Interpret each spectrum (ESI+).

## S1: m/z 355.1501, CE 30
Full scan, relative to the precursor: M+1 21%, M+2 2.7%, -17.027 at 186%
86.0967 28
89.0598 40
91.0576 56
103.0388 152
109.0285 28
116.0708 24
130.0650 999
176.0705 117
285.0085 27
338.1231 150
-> The ion is C16H23N2O7+. Class: Indoles and derivatives. tR 325 s.
Assigned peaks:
89.0598 C4H9O2+
103.0388 C4H7O3+
130.0650 C9H8N+
176.0705 C10H10NO2+ (loss of C6H13NO5)
338.1231 C16H20NO7+ (loss of NH3)

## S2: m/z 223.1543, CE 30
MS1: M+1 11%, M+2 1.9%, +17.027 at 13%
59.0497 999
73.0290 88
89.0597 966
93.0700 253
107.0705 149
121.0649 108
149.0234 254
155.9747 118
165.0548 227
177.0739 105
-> C10H23O5+; most likely C10H22O5 as [M+H]+. No structure assigned. Class: Organooxygen compounds. tR 328 s.
Assigned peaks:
59.0497 C3H7O+ (loss of C7H16O4)
73.0290 C3H5O2+ (loss of C7H18O3)
89.0597 C4H9O2+ (loss of C6H14O3)
93.0700 C7H9+ (loss of C3H14O5)
107.0705 C4H11O3+ (loss of C6H12O2)
121.0649 C8H9O+ (loss of C2H14O4)
Ranked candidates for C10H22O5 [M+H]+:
13% CC(O)COC(C)COCCOCCO (in silico)
4% 2-[2-[2-(2-hydroxyethoxy)ethoxy]propoxy]propan-1-ol, CC(CO)OCC(C)OCCOCCO
4% Tetraglyme, COCCOCCOCCOCCOC
79% other

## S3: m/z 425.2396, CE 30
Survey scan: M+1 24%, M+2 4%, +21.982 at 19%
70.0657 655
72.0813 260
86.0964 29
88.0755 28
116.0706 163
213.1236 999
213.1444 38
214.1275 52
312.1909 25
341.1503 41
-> The ion is C20H33N4O6+. Class: Polypeptides. tR 334 s.
Assigned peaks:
70.0657 C4H8N+
72.0813 C4H10N+
116.0706 C5H10NO2+
213.1236 C10H17N2O3+

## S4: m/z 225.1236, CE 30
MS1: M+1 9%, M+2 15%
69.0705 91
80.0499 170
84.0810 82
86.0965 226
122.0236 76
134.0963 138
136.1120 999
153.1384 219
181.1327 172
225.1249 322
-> C11H17N2O3+; most likely C11H16N2O3 as [M+H]+. No structure assigned. tR 335 s.
Assigned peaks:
69.0705 C5H9+ (loss of C6H8N2O3)
80.0499 C5H6N+ (loss of C6H11NO3)
84.0810 C5H10N+ (loss of C6H7NO3)
86.0965 C5H12N+ (loss of C6H5NO3)
122.0236 C6H4NO2+ (loss of C5H13NO)
134.0963 C9H12N+ (loss of C2H5NO3)
136.1120 C9H14N+ (loss of C2H3NO3)
153.1384 C9H17N2+ (loss of C2O3)
181.1327 C10H17N2O+ (loss of CO2)
225.1249 C11H17N2O3+ (precursor)
Ranked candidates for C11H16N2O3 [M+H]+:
12% NCCCCCn1c(C=O)ccc1C(=O)O (in silico)
88% other

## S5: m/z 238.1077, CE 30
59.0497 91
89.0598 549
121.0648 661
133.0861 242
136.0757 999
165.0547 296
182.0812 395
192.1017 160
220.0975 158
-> C12H15NO4, [M+H]+: CCC(=O)NC(Cc1ccc(O)cc1)C(=O)O or an isomer (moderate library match). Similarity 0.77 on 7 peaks. tR 340 s.
Assigned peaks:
89.0598 C4H9O2+ (loss of C8H7NO2)
121.0648 C8H9O+ (loss of C4H7NO3)
136.0757 C8H10NO+ (loss of C4H6O3)
165.0547 C9H9O3+ (loss of C3H7NO)
182.0812 C9H12NO3+ (loss of C3H4O)
192.1017 C11H14NO2+ (loss of CH2O2)
220.0975 C12H14NO3+ (loss of H2O)

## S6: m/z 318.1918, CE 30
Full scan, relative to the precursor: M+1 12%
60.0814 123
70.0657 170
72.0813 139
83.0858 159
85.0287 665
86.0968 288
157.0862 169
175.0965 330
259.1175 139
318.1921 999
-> Lipid: CAR 8:1;O2 (C15H27NO6, [M+H]+). tR 340 s.
Assigned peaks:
60.0814 C3H10N+
70.0657 C4H8N+
72.0813 C4H10N+
83.0858 C6H11+
85.0287 C4H5O2+
86.0968 C5H12N+
157.0862 C8H13O3+ (loss of C7H15NO3)
175.0965 C8H15O4+ (loss of C7H13NO2)
259.1175 C12H19O6+ (loss of C3H9N)
318.1921 C15H28NO6+ (precursor)

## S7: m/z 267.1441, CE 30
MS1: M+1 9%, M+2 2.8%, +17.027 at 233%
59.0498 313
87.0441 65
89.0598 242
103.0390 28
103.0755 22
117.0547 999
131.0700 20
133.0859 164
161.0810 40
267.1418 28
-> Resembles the [M+H]+ spectrum of 2,5,8,11,14-Pentaoxahexadecan-16-ol (COCCOCCOCCOCCOCCO, m/z 253.1646); the precursor differs by +O -H2. Likely C11H22O7, observed as [M+H]+. Likely change: CH2 oxidized to a carbonyl. The scaffold is a hypothesis. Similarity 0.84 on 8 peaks. tR 343 s.
Assigned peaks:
59.0498 C3H7O+
87.0441 C4H7O2+ (loss of C7H16O5)
89.0598 C4H9O2+ (loss of C7H14O5)
103.0390 C4H7O3+ (loss of C7H16O4)
103.0755 C5H11O2+ (loss of C6H12O5)
117.0547 C5H9O3+ (loss of C6H14O4)
161.0810 C7H13O4+ (loss of C4H10O3)
267.1418 C11H23O7+ (precursor)

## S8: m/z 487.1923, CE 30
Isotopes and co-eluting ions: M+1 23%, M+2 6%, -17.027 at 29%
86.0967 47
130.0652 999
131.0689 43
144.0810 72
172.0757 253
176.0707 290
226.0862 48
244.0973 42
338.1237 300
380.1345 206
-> C21H31N2O11+; most likely C21H27NO11 as [M+NH4]+. No structure assigned. tR 344 s.
Assigned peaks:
86.0967 C5H12N+
130.0652 C9H8N+
144.0810 C10H10N+
172.0757 C11H10NO+
176.0707 C10H10NO2+
226.0862 C14H12NO2+
244.0973 C14H14NO3+
338.1237 C16H20NO7+ (loss of C5H11NO4)
380.1345 C18H22NO8+ (loss of C3H9NO3)

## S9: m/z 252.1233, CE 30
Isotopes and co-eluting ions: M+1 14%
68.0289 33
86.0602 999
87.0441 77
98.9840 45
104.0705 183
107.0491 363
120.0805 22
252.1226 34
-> The ion is C13H18NO4+. tR 345 s.
Assigned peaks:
86.0602 C4H8NO+ (loss of C9H10O3)
87.0441 C4H7O2+ (loss of C9H11NO2)
104.0705 C4H10NO2+ (loss of C9H8O2)
107.0491 C7H7O+ (loss of C6H11NO3)
252.1226 C13H18NO4+ (precursor)

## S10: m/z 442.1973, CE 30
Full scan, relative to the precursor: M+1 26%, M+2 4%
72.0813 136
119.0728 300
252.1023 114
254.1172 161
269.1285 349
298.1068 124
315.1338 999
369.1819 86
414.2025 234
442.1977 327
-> C23H28N3O6+; most likely C23H27N3O6 as [M+H]+. No structure assigned. Class: Carboxylic acids and derivatives. tR 345 s.
Assigned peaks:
72.0813 C4H10N+
119.0728 C8H9N+•
252.1023 C16H14NO2+ (loss of C7H14N2O4)
254.1172 C16H16NO2+ (loss of C7H12N2O4)
269.1285 C16H17N2O2+ (loss of C7H11NO4)
298.1068 C17H16NO4+ (loss of C6H12N2O2)
315.1338 C17H19N2O4+ (loss of C6H9NO2)
369.1819 C21H25N2O4+ (loss of C2H3NO2)
414.2025 C22H28N3O5+ (loss of CO)
442.1977 C23H28N3O6+ (precursor)
Ranked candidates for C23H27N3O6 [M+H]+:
17% CC(C)C1NC(=O)C(N)Cc2ccc(O)c(c2)Oc2ccc(cc2)CC(C(=O)O)NC1=O (in silico)
83% other

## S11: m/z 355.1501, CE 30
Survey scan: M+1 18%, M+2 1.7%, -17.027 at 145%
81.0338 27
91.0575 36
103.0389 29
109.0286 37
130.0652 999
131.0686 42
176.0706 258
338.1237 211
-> The ion is C16H23N2O7+. Class: Indoles and derivatives. tR 346 s.
Assigned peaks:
130.0652 C9H8N+
176.0706 C10H10NO2+ (loss of C6H13NO5)
338.1237 C16H20NO7+ (loss of NH3)

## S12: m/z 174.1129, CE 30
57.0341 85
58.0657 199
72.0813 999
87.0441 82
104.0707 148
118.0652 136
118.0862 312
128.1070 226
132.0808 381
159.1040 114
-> C8H16NO3+; most likely C8H15NO3 as [M+H]+. No structure assigned. Class: Carboxylic acids and derivatives. tR 347 s.
Assigned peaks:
57.0341 C3H5O+ (loss of C5H11NO2)
58.0657 C3H8N+ (loss of C5H8O3)
72.0813 C4H10N+ (loss of C4H6O3)
87.0441 C4H7O2+ (loss of C4H9NO)
104.0707 C4H10NO2+ (loss of C4H6O)
118.0862 C5H12NO2+ (loss of C3H4O)
128.1070 C7H14NO+ (loss of CH2O2)

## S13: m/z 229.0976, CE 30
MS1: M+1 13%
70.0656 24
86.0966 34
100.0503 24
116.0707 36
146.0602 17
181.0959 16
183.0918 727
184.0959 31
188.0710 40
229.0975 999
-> Best ion formula, uncertain: C13H13N2O2+. tR 348 s.
Assigned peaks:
183.0918 C12H11N2+ (loss of CH2O2)
188.0710 C11H10NO2+ (loss of C2H3N)
229.0975 C13H13N2O2+ (precursor)
Ranked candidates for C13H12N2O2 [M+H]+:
32% CC1=NC(C(=O)O)Cc2c1[nH]c1ccccc21
68% other

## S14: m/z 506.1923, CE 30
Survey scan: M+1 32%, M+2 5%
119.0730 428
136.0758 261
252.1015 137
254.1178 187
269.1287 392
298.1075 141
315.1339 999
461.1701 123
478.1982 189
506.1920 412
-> C27H28N3O7+; most likely C27H27N3O7 as [M+H]+. No structure assigned. tR 349 s.
Assigned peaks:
119.0730 C8H9N+•
136.0758 C8H10NO+
252.1015 C16H14NO2+
254.1178 C16H16NO2+
269.1287 C16H17N2O2+
298.1075 C17H16NO4+
315.1339 C17H19N2O4+ (loss of C10H9NO3)
461.1701 C26H25N2O6+ (loss of CH3NO)
478.1982 C26H28N3O6+ (loss of CO)
506.1920 C27H28N3O7+ (precursor)
Ranked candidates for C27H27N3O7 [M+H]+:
14% NC1Cc2ccc(O)c(c2)Oc2ccc(cc2)CC(C(=O)O)NC(=O)C(Cc2ccc(O)cc2)NC1=O (in silico)
3% NC1Cc2ccc(cc2)Oc2cc(ccc2O)CC(C(=O)O)N=C(O)C(Cc2ccc(O)cc2)N=C1O (in silico)
83% other

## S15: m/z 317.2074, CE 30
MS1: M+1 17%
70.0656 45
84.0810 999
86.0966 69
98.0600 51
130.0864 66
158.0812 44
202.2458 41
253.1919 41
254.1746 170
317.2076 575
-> C15H29N2O5+; most likely C15H28N2O5 as [M+H]+. No structure assigned. Class: Carboxylic acids and derivatives. tR 351 s.
Assigned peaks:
70.0656 C4H8N+
84.0810 C5H10N+
86.0966 C5H12N+
98.0600 C5H8NO+
130.0864 C6H12NO2+ (loss of C9H17NO3)
158.0812 C7H12NO3+ (loss of C8H17NO2)
253.1919 C14H25N2O2+ (loss of CH2O2 + H2O)
254.1746 C14H24NO3+ (loss of CH5NO2)
317.2076 C15H29N2O5+ (precursor)
Ranked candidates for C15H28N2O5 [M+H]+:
30% 9-[[(5S)-5-amino-5-carboxypentyl]amino]-9-oxononanoic acid, NC(CCCCNC(=O)CCCCCCCC(=O)O)C(=O)O
13% 9-[[(1S)-5-amino-1-carboxypentyl]amino]-9-oxononanoic acid, NCCCCC(NC(=O)CCCCCCCC(=O)O)C(=O)O (in silico)
57% other

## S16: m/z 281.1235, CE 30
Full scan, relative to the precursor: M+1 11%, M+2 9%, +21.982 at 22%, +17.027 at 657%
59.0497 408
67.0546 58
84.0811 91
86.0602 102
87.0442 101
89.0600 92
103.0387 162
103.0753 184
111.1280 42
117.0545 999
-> C11H21O8+; most likely C11H20O8 as [M+H]+. No structure assigned. Class: Carboxylic acids and derivatives. tR 352 s.
Assigned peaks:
59.0497 C3H7O+
67.0546 C5H7+
87.0442 C4H7O2+ (loss of C7H14O6)
89.0600 C4H9O2+ (loss of C7H12O6)
103.0387 C4H7O3+ (loss of C7H14O5)
103.0753 C5H11O2+ (loss of C6H10O6)
117.0545 C5H9O3+ (loss of C6H12O5)
Ranked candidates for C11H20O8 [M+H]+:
51% COC(=O)COCCOCCOCCOCC(=O)O
49% other

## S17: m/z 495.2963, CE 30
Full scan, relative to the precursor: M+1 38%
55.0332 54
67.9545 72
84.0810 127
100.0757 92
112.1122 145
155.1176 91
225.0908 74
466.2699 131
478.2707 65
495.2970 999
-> C28H39N4O4+; most likely C28H38N4O4 as [M+H]+. No structure assigned. Class: Macrolactams. tR 353 s.
Assigned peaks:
84.0810 C5H10N+
100.0757 C5H10NO+
112.1122 C7H14N+
155.1176 C8H15N2O+
225.0908 C15H13O2+
466.2699 C27H36N3O4+ (loss of CH3N)
478.2707 C28H36N3O4+ (loss of NH3)
495.2970 C28H39N4O4+ (precursor)
Ranked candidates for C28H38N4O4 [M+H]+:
17% O=C1CC2NCCCNCCCCN(CCCN1)C(=O)CCc1ccc(O)c(c1)Oc1ccc2cc1 (in silico)
3% O=C1CC2NCCCNCCCCN(CCCN1)C(=O)C(Cc1ccc(O)cc1)c1cc2ccc1O (in silico)
80% other

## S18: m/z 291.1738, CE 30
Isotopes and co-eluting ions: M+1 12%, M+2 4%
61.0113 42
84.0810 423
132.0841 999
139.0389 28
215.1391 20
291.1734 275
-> C13H27N2O3S+; most likely C13H26N2O3S as [M+H]+. No structure assigned. Class: Carboxylic acids and derivatives. tR 355 s.
Assigned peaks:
61.0113 C2H5S+
84.0810 C5H10N+
132.0841 C6H14NS+ (loss of C7H13NO3)
291.1734 C13H27N2O3S+ (precursor)

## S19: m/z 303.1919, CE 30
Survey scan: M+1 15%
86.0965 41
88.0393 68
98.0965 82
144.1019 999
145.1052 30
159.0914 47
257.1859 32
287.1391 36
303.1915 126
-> C14H27N2O5+; most likely C14H26N2O5 as [M+H]+. No structure assigned. Class: Carboxylic acids and derivatives. tR 358 s.
Assigned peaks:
86.0965 C5H12N+
88.0393 C3H6NO2+
98.0965 C6H12N+
144.1019 C7H14NO2+ (loss of C7H13NO3)
159.0914 C10H11N2+ (loss of C4H16O5)
303.1915 C14H27N2O5+ (precursor)

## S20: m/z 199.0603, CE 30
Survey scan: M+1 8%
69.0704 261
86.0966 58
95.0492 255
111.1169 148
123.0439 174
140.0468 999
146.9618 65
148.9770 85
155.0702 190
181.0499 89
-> Level 3: C9H10O5 | [M+H]+ | Syringic acid or isomer | COc1cc(C(=O)O)cc(OC)c1O. Compound class: Benzenoids > Benzene and substituted derivatives. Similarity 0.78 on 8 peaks. tR 359 s.
Assigned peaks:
95.0492 C6H7O+ (loss of C3H4O4)
123.0439 C7H7O2+ (loss of C2H4O3)
140.0468 C7H8O3+•
155.0702 C8H11O3+ (loss of CO2)
181.0499 C9H9O4+ (loss of H2O)

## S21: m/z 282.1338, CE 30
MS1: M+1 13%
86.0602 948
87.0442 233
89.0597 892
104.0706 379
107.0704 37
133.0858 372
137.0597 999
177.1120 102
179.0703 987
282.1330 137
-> The ion is C14H20NO5+. tR 361 s.
Assigned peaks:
86.0602 C4H8NO+ (loss of C10H12O4)
87.0442 C4H7O2+ (loss of C10H13NO3)
89.0597 C4H9O2+ (loss of C10H11NO3)
104.0706 C4H10NO2+ (loss of C10H10O3)
137.0597 C8H9O2+ (loss of C6H11NO3)
177.1120 C8H17O4+ (loss of C6H3NO)
179.0703 C10H11O3+ (loss of C4H9NO2)
282.1330 C14H20NO5+ (precursor)

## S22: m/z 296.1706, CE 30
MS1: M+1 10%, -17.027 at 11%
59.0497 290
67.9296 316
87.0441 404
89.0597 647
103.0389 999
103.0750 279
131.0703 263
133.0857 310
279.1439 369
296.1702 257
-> The ion is C12H26NO7+. tR 363 s.
Assigned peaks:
59.0497 C3H7O+
87.0441 C4H7O2+
89.0597 C4H9O2+
103.0389 C4H7O3+ (loss of C8H19NO4)
103.0750 C5H11O2+ (loss of C7H15NO5)
131.0703 C6H11O3+ (loss of C6H15NO4)
279.1439 C12H23O7+ (loss of NH3)
296.1702 C12H26NO7+ (precursor)

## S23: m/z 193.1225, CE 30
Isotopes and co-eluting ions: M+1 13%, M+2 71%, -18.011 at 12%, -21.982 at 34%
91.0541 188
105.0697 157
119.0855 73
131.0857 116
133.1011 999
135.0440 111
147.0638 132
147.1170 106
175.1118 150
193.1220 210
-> The ion is C12H17O2+. tR 368 s.
Assigned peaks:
91.0541 C7H7+ (loss of C5H10O2)
105.0697 C8H9+ (loss of C4H8O2)
119.0855 C9H11+ (loss of C3H6O2)
131.0857 C10H11+ (loss of C2H6O2)
135.0440 C8H7O2+ (loss of C4H10)
147.1170 C11H15+ (loss of CH2O2)
175.1118 C12H15O+ (loss of H2O)
193.1220 C12H17O2+ (precursor)

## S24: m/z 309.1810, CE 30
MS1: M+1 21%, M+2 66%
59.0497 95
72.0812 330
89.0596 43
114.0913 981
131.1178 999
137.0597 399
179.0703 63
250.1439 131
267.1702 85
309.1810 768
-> C16H25N2O4+; most likely C16H24N2O4 as [M+H]+. No structure assigned. Class: Phenols. tR 369 s.
Assigned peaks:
59.0497 C3H7O+
72.0812 C4H10N+
114.0913 C6H12NO+ (loss of C10H13NO3)
131.1178 C6H15N2O+ (loss of C10H10O3)
137.0597 C8H9O2+ (loss of C8H16N2O2)
179.0703 C10H11O3+ (loss of C6H14N2O)
250.1439 C14H20NO3+ (loss of C2H5NO)
267.1702 C14H23N2O3+ (loss of C2H2O)
309.1810 C16H25N2O4+ (precursor)
Ranked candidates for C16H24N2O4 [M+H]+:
22% COc1cc(CCC(=O)NCCCCNC(C)=O)ccc1O (in silico)
78% other

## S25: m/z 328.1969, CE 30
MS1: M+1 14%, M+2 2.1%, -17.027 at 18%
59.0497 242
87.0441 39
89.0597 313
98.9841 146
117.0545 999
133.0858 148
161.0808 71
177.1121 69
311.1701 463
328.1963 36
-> C13H30NO8+; most likely C13H26O8 as [M+NH4]+. No structure assigned. tR 372 s.
Assigned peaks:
59.0497 C3H7O+
89.0597 C4H9O2+
117.0545 C5H9O3+
161.0808 C7H13O4+ (loss of C6H17NO4)
177.1121 C8H17O4+ (loss of C5H13NO4)
311.1701 C13H27O8+ (loss of NH3)
328.1963 C13H30NO8+ (precursor)
Ranked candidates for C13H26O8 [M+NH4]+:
45% O=COCCOCCOCCOCCOCCOCCO
11% COC(=O)COCCOCCOCCOCCOCCO
44% other

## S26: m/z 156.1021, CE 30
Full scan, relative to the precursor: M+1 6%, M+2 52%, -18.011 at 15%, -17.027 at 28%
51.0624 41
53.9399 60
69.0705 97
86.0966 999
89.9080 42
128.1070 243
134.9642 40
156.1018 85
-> The ion is C8H14NO2+. tR 377 s.
Assigned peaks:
69.0705 C5H9+ (loss of C3H5NO2)
86.0966 C5H12N+ (loss of C3H2O2)
128.1070 C7H14NO+ (loss of CO)
156.1018 C8H14NO2+ (precursor)
Ranked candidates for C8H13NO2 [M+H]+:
6% 4-butyl-2-methyl-4H-1,3-oxazol-5-one, CCCCC1N=C(C)OC1=O
4% 2-methyl-4-(2-methylpropyl)-4H-1,3-oxazol-5-one, CC1=NC(CC(C)C)C(=O)O1
90% other

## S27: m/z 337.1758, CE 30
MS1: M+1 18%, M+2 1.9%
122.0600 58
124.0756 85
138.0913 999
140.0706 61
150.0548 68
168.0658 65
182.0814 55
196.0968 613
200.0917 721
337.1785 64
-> Ion C17H25N2O5+; neutral C17H24N2O5, RDBE 7; structure open. tR 377 s.
Assigned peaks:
122.0600 C7H8NO+
124.0756 C7H10NO+
138.0913 C8H12NO+ (loss of C9H13NO4)
140.0706 C7H10NO2+ (loss of C10H15NO3)
150.0548 C8H8NO2+ (loss of C9H17NO3)
168.0658 C8H10NO3+ (loss of C9H15NO2)
182.0814 C9H12NO3+ (loss of C8H13NO2)
196.0968 C10H14NO3+ (loss of C7H11NO2)
200.0917 C9H14NO4+ (loss of C8H11NO)
337.1785 C17H25N2O5+ (precursor)

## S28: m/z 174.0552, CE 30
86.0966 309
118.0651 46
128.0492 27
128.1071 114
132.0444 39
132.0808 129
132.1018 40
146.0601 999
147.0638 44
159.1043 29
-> The ion is C10H8NO2+. tR 378 s.
Assigned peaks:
118.0651 C8H8N+ (loss of C2O2)
146.0601 C9H8NO+ (loss of CO)
Ranked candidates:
9% N-Phenylmaleimide, O=C1C=CC(=O)N1c1ccccc1 as [M+H]+
6% (2-oxo-2,3-dihydro-1H-indol-3-yl)acetic acid, O=C(O)CC1C(O)=Nc2ccccc21 as [M+H-H2O]+
85% other

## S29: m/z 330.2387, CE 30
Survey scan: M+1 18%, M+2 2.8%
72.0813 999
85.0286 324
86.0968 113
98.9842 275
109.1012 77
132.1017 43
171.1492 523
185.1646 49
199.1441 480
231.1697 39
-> C16H32N3O4+; most likely C16H31N3O4 as [M+H]+. No structure assigned. tR 380 s.
Assigned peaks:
72.0813 C4H10N+
85.0286 C4H5O2+
86.0968 C5H12N+
109.1012 C8H13+
132.1017 C6H14NO2+ (loss of C10H18N2O2)
171.1492 C9H19N2O+ (loss of C7H13NO3)
185.1646 C10H21N2O+ (loss of C6H11NO3)
199.1441 C10H19N2O2+ (loss of C6H13NO2)
Ranked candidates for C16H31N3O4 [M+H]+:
9% Val-Val-Leu, CC(C)CC(NC(=O)C(NC(=O)C(N)C(C)C)C(C)C)C(=O)O
8% Val-Val-Ile, CCC(C)C(NC(=O)C(NC(=O)C(N)C(C)C)C(C)C)C(=O)O
83% other

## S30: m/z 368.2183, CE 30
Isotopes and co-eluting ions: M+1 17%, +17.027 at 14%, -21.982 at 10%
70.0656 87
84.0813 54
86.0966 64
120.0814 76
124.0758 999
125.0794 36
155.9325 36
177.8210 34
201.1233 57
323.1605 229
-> The ion is C18H30N3O5+. Another ion of the same compound would help confirm this. tR 381 s.
Assigned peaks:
70.0656 C4H8N+
84.0813 C5H10N+
86.0966 C5H12N+
120.0814 C8H10N+
124.0758 C7H10NO+
201.1233 C9H17N2O3+ (loss of C9H13NO2)
323.1605 C16H23N2O5+ (loss of C2H7N)

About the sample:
Mass spectrometer: Thermo Scientific Q Exactive Plus
Accession: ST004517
